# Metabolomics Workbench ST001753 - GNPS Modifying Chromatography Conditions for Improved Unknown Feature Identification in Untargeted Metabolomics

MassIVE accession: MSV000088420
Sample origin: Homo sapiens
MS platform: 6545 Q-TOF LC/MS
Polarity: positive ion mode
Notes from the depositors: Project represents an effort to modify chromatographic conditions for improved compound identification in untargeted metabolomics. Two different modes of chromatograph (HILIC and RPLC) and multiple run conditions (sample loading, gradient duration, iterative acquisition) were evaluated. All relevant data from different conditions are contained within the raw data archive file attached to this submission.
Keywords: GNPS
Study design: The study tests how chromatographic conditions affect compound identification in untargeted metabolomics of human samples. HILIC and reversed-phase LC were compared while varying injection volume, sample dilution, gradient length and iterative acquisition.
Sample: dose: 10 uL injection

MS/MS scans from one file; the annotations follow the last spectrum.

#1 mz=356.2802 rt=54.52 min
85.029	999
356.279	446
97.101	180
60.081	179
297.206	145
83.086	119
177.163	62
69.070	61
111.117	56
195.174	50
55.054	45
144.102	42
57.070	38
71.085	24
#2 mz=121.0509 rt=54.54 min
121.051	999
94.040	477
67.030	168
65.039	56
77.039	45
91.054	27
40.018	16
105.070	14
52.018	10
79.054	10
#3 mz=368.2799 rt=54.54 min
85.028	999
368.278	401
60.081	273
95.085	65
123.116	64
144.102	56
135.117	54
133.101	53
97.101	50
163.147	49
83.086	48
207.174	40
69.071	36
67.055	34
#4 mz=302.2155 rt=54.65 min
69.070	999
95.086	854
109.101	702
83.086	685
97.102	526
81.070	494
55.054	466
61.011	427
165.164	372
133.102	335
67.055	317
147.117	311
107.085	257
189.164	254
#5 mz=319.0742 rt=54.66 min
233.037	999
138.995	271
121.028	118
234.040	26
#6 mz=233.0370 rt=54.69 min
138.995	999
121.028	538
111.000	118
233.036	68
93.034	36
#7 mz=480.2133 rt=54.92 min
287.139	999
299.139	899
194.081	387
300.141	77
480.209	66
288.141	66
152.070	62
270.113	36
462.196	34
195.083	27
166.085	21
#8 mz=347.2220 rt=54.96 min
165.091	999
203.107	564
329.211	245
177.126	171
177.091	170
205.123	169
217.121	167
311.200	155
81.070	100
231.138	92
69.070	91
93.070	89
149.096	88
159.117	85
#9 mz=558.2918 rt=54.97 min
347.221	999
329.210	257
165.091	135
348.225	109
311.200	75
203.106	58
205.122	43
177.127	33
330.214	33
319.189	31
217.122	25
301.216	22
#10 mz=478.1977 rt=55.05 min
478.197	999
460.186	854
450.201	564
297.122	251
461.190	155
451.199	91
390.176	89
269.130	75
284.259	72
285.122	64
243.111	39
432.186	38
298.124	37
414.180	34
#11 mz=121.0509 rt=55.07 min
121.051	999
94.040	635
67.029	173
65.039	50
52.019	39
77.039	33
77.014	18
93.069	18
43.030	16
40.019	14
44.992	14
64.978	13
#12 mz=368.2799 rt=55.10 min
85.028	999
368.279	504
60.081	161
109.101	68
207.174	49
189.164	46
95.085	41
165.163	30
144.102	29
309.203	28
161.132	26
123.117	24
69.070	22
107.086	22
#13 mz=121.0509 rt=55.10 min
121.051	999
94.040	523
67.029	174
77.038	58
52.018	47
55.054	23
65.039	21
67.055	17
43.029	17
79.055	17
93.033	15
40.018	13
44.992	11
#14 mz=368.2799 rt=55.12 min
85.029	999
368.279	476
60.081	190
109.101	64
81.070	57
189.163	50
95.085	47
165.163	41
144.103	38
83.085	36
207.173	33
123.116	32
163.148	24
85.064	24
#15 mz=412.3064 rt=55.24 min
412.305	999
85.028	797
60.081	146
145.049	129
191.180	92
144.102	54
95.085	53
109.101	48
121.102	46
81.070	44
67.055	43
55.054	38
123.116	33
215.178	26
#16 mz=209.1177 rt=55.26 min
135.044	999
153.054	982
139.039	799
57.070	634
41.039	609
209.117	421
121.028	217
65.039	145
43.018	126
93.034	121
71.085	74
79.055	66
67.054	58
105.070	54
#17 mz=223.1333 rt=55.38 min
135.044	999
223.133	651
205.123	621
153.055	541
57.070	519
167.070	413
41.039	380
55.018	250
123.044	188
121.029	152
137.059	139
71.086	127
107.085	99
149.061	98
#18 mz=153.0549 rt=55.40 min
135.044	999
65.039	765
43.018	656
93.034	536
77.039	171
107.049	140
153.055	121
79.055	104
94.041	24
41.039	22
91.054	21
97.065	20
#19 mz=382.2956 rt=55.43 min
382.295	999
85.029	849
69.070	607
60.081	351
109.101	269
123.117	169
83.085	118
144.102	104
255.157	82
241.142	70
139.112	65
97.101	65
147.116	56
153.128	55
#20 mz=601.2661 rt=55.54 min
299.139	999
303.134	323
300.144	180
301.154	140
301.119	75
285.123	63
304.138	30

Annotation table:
1 (356.2802): Level 3: CAR 13:1 | C20H37NO4 | [M+H]+.
Fragment ions: 356.279: C20H38NO4+ precursor; 297.206: C17H29O4+ (loss of C3H9N); 195.174: C13H23O+; 177.163: C13H21+; 144.102: C7H14NO2+; 111.117: C8H15+; 97.101: C7H13+; 85.029: C4H5O2+; 83.086: C6H11+; 69.070: C5H9+; 60.081: C3H10N+; 55.054: C4H7+
2 (121.0509): [M+H]+, C5H4N4, c1ncc2nc[nH]c2n1, Purine [level 2]. (Imidazopyrimidines).
Fragment ions: 121.051: C5H5N4+ precursor; 94.040: C4H4N3+ (loss of HCN); 67.030: C3H3N2+ (loss of C2H2N2); 52.018: C3H2N+ (loss of C2H3N3); 40.018: C2H2N+ (loss of C3H3N3)
3 (368.2799): Ion formula C21H38NO4+; adduct and structure open. Class: Fatty Acyls.
Fragment ions: 368.278: C21H38NO4+ precursor; 207.174: C14H23O+; 163.147: C12H19+; 144.102: C7H14NO2+; 135.117: C10H15+; 133.101: C10H13+; 123.116: C9H15+; 97.101: C7H13+; 95.085: C7H11+; 85.028: C4H5O2+; 83.086: C6H11+; 60.081: C3H10N+
4 (302.2155): Formula only (level 4): C16H31NO2S, [M+H]+.
Fragment ions: 189.164: C14H21+; 165.164: C12H21+; 147.117: C11H15+; 133.102: C10H13+; 109.101: C8H13+; 107.085: C8H11+; 97.102: C7H13+; 95.086: C7H11+; 83.086: C6H11+; 81.070: C6H9+; 69.070: C5H9+; 67.055: C5H7+; 61.011: C2H5S+; 55.054: C4H7+
5 (319.0742): Fenofibric acid, CC(C)(Oc1ccc(C(=O)c2ccc(Cl)cc2)cc1)C(=O)O; C17H15ClO4, [M+H]+. No standard was run. Class: Benzene and substituted derivatives. Estimated probability 0.97.
Fragment ions: 233.037: C13H10ClO2+ (loss of C4H6O2); 138.995: C7H4ClO+; 121.028: C7H5O2+
Candidates for C17H15ClO4 [M+H]+, with the chance of each: Fenofibric acid, CC(C)(Oc1ccc(C(=O)c2ccc(Cl)cc2)cc1)C(=O)O 0.97; none of these 0.03
6 (233.0370): Ion C13H10ClO2+, likely [M+H]+ of C13H9ClO2; structure open. Class: Benzene and substituted derivatives. Estimated probability 0.99.
Fragment ions: 233.036: C13H10ClO2+ precursor; 138.995: C7H4ClO+ (loss of C6H6O); 121.028: C7H5O2+; 111.000: C6H4Cl+
Candidates for C13H9ClO2 [M+H]+, with the chance of each: 4-Chloro-4'-hydroxybenzophenone, O=C(c1ccc(O)cc1)c1ccc(Cl)cc1 0.07; (4-chlorophenyl)-(2-hydroxyphenyl)methanone, O=C(c1ccc(Cl)cc1)c1ccccc1O 0.04; none of these 0.89
7 (480.2133): Ion C26H30N3O6+, likely [M+H]+ of C26H29N3O6; structure open. Class: Tetrapyrroles and derivatives. Estimated probability 0.95.
Fragment ions: 480.209: C26H30N3O6+ precursor; 299.139: C17H19N2O3+; 287.139: C16H19N2O3+; 194.081: C10H12NO3+; 152.070: C8H10NO2+
Candidates for C26H29N3O6 [M+H]+, with the chance of each: C=CC1=C(C)C(=Cc2[nH]c(Cc3[nH]c(C=O)c(C)c3CCC(=O)O)c(CCC(=O)O)c2C)NC1=O 0.22; C=CC1=C(C)C(=O)NC1=Cc1[nH]c(Cc2[nH]c(C=O)c(C)c2CCC(=O)O)c(CCC(=O)O)c1C 0.18; none of these 0.60
8 (347.2220): Ion formula C21H31O4+; adduct and structure open.
Fragment ions: 329.211: C21H29O3+ (loss of H2O); 311.200: C21H27O2+ (loss of 2 H2O); 231.138: C15H19O2+; 217.121: C14H17O2+; 205.123: C13H17O2+; 203.107: C13H15O2+; 177.091: C11H13O2+; 165.091: C10H13O2+; 159.117: C12H15+; 149.096: C10H13O+; 93.070: C7H9+; 81.070: C6H9+; 69.070: C5H9+
9 (558.2918): Ion C27H44NO11+, likely [M+NH4]+ of C27H40O11; structure open. Estimated probability 0.94.
Fragment ions: 347.221: C21H31O4+; 329.210: C21H29O3+; 205.122: C13H17O2+; 203.106: C13H15O2+; 165.091: C10H13O2+
10 (478.1977): Ion formula C26H28N3O6+; adduct and structure open. Class: Tetrapyrroles and derivatives.
Fragment ions: 478.197: C26H28N3O6+ precursor; 460.186: C26H26N3O5+ (loss of H2O); 450.201: C25H28N3O5+ (loss of CO); 297.122: C17H17N2O3+; 285.122: C16H17N2O3+
Candidates for C26H27N3O6 [M+H]+, with the chance of each: C=CC1=C(C)C(=O)N=C1C=c1[nH]c(=Cc2[nH]c(C=O)c(C)c2CCC(=O)O)c(CCC(=O)O)c1C (in silico) 0.06; C=CC1=C(C)C(C=c2[nH]c(=Cc3[nH]c(C=O)c(C)c3CCC(=O)O)c(CCC(=O)O)c2C)=NC1=O (in silico) 0.06; none of these 0.88
11 (121.0509): [M+H]+ of Purine (C5H4N4); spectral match. c1ncc2nc[nH]c2n1 Regioisomers cannot be ruled out by MS2. Class: Imidazopyrimidines.
Fragment ions: 121.051: C5H5N4+ precursor; 94.040: C4H4N3+ (loss of HCN); 77.014: C4HN2+ (loss of CH4N2); 67.029: C3H3N2+ (loss of C2H2N2); 52.019: C3H2N+ (loss of C2H3N3); 40.019: C2H2N+ (loss of C3H3N3)
12 (368.2799): Level 3: CAR 14:2 | C21H37NO4 | [M+H]+.
Fragment ions: 368.279: C21H38NO4+ precursor; 207.174: C14H23O+; 189.164: C14H21+; 109.101: C8H13+; 95.085: C7H11+; 85.028: C4H5O2+; 60.081: C3H10N+
13 (121.0509): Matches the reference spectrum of Purine. Formula C5H4N4, ion [M+H]+, structure c1ncc2nc[nH]c2n1. Compound class: Organoheterocyclic compounds > Imidazopyrimidines.
Fragment ions: 121.051: C5H5N4+ precursor; 94.040: C4H4N3+ (loss of HCN); 67.029: C3H3N2+ (loss of C2H2N2); 52.018: C3H2N+ (loss of C2H3N3); 40.018: C2H2N+ (loss of C3H3N3)
14 (368.2799): [M+H]+ of CAR 14:2, C21H37NO4 (rule-based lipid annotation). The chain is known only by its carbons and double bonds.
Fragment ions: 368.279: C21H38NO4+ precursor; 189.163: C14H21+; 165.163: C12H21+; 109.101: C8H13+; 95.085: C7H11+; 85.029: C4H5O2+; 81.070: C6H9+; 60.081: C3H10N+
15 (412.3064): Fragments are those of a acylcarnitine. Mass fits CAR 16:2;O, C23H41NO5, as [M+H]+. Only the carbons, unsaturation and extra oxygens of the chain are known.
Fragment ions: 412.305: C23H42NO5+ precursor; 191.180: C14H23+; 145.049: C6H9O4+; 144.102: C7H14NO2+; 123.116: C9H15+; 121.102: C9H13+; 109.101: C8H13+; 95.085: C7H11+; 85.028: C4H5O2+; 81.070: C6H9+; 67.055: C5H7+; 60.081: C3H10N+; 55.054: C4H7+
16 (209.1177): Ion formula C12H17O3+; adduct and structure open.
Fragment ions: 209.117: C12H17O3+ precursor; 153.054: C8H9O3+ (loss of C4H8); 139.039: C7H7O3+ (loss of C5H10); 135.044: C8H7O2+ (loss of C4H10O); 121.028: C7H5O2+ (loss of C5H12O); 105.070: C8H9+; 93.034: C6H5O+; 79.055: C6H7+; 71.085: C5H11+; 67.054: C5H7+; 65.039: C5H5+; 57.070: C4H9+; 43.018: C2H3O+; 41.039: C3H5+
17 (223.1333): Ion formula C13H19O3+; adduct and structure open. Estimated probability 0.99.
Fragment ions: 223.133: C13H19O3+ precursor; 205.123: C13H17O2+ (loss of H2O); 167.070: C9H11O3+ (loss of C4H8); 153.055: C8H9O3+ (loss of C5H10); 137.059: C8H9O2+ (loss of C5H10O); 135.044: C8H7O2+ (loss of C5H12O); 123.044: C7H7O2+; 121.029: C7H5O2+; 107.085: C8H11+; 71.086: C5H11+; 57.070: C4H9+; 55.018: C3H3O+; 41.039: C3H5+
18 (153.0549): Ion formula C8H9O3+; adduct and structure open.
Fragment ions: 153.055: C8H9O3+ precursor; 135.044: C8H7O2+ (loss of H2O); 107.049: C7H7O+ (loss of CH2O2); 93.034: C6H5O+ (loss of C2H4O2); 79.055: C6H7+ (loss of C2H2O3); 77.039: C6H5+ (loss of C2H4O3); 65.039: C5H5+ (loss of C3H4O3); 43.018: C2H3O+
19 (382.2956): CAR 15:2, C22H39NO4, [M+H]+; acylcarnitine by its class-specific fragments.
Fragment ions: 382.295: C22H40NO4+ precursor; 241.142: C13H21O4+; 153.128: C10H17O+; 147.116: C11H15+; 144.102: C7H14NO2+; 139.112: C9H15O+; 123.117: C9H15+; 109.101: C8H13+; 97.101: C7H13+; 85.029: C4H5O2+; 83.085: C6H11+; 69.070: C5H9+; 60.081: C3H10N+
20 (601.2661): Ion formula C33H37N4O7+; adduct and structure open. Class: Tetrapyrroles and derivatives. Estimated probability 0.95.
Fragment ions: 303.134: C16H19N2O4+; 301.154: C17H21N2O3+; 301.119: C16H17N2O4+; 299.139: C17H19N2O3+; 285.123: C16H17N2O3+
